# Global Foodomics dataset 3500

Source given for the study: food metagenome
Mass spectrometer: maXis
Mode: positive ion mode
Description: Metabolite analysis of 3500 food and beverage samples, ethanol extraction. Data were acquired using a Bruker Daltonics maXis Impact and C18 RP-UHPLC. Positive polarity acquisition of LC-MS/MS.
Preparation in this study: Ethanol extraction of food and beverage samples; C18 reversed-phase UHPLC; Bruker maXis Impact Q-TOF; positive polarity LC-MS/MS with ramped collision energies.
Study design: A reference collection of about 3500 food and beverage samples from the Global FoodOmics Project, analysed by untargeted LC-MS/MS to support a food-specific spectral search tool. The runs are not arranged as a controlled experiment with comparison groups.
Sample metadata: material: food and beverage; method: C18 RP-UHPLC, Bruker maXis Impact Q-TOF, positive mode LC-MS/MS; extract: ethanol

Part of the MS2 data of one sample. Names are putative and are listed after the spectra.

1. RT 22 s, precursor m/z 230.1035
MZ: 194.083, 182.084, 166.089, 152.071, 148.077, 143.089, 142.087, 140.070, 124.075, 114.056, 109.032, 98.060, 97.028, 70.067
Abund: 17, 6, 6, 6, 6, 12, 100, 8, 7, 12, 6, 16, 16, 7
annotation: C10H12NO3+, -, -, C8H10NO2+, C9H10NO+, -, C7H12NO2+, C7H10NO2+, -, C5H8NO2+, -, C5H8NO+, C5H5O2+, -
2. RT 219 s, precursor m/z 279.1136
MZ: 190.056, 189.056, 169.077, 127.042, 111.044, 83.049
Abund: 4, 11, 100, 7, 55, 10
annotation: -, -, C11H9N2+, -, C6H7O2+, C5H7O+
3. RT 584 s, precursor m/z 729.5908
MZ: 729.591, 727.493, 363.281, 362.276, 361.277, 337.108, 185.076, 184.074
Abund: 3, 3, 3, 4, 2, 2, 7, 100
annotation: C41H82N2O6P+ precursor, -, -, -, -, -, -, C5H15NO4P+
4. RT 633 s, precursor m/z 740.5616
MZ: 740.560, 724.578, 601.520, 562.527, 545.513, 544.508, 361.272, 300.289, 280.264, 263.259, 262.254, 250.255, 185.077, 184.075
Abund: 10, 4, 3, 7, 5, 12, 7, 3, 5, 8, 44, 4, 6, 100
annotation: C42H79NO7P+ precursor, -, -, -, -, -, -, -, C18H34NO+, -, C18H32N+, -, -, C5H15NO4P+
5. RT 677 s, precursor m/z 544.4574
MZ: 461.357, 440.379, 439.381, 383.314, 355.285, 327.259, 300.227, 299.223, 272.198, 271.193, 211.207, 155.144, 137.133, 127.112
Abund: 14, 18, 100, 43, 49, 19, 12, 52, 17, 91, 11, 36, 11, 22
annotation: -, -, C27H51O4+, -, C21H39O4+, -, -, C17H31O4+, -, C15H27O4+, C14H27O+, C10H19O+, C10H17+, C8H15O+
6. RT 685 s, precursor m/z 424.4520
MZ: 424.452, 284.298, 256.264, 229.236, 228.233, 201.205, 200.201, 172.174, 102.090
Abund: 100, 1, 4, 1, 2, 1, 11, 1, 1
annotation: C28H58NO+ precursor, -, C16H34NO+, -, C14H30NO+, -, C12H26NO+, -, -

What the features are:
1 (230.1035): The ion is C10H16NO5+.
2 (279.1136): Ion formula probably C17H15N2O2+.
Structure candidates for C17H14N2O2 [M+H]+, most likely first: 19% 2-(3-naphthalen-1-yl-1,2,4-oxadiazol-5-yl)cyclopentan-1-one, O=C1CCCC1c1nc(-c2cccc3ccccc23)no1; 4% 2-(3-naphthalen-2-yl-1,2,4-oxadiazol-5-yl)cyclopentan-1-one, O=C1CCCC1c1nc(-c2ccc3ccccc3c2)no1; 3% OCc1ccc(Cn2c3ccccc3c3ccncc32)o1 (in silico); 3% Cc1ccc(C(O)n2c3ccccc3c3ccncc32)o1 (in silico); 71% not listed
3 (729.5908): Level 3: SM 36:2;O2 | C41H81N2O6P | [M+H]+.
4 (740.5616): Lipid: PC O-34:4 (C42H78NO7P, [M+H]+).
5 (544.4574): C31H62NO6+; most likely C31H58O6 as [M+NH4]+. No structure assigned. Likely class: Glycerolipids.
6 (424.4520): C28H58NO+; most likely C28H57NO as [M+H]+. No structure assigned. Likely class: Fatty Acyls.
Structure candidates for C28H57NO [M+H]+, most likely first: 46% N-hexadecyldodecanamide, CCCCCCCCCCCCCCCCNC(=O)CCCCCCCCCCC; 14% N-dodecylhexadecanamide, CCCCCCCCCCCCCCCC(=O)NCCCCCCCCCCCC; 7% N-octadecyldecanamide, CCCCCCCCCCCCCCCCCCNC(=O)CCCCCCCCC; 4% N-octylicosanamide, CCCCCCCCCCCCCCCCCCCC(=O)NCCCCCCCC; 3% N-tetradecyltetradecanamide, CCCCCCCCCCCCCCNC(=O)CCCCCCCCCCCCC; 26% not listed
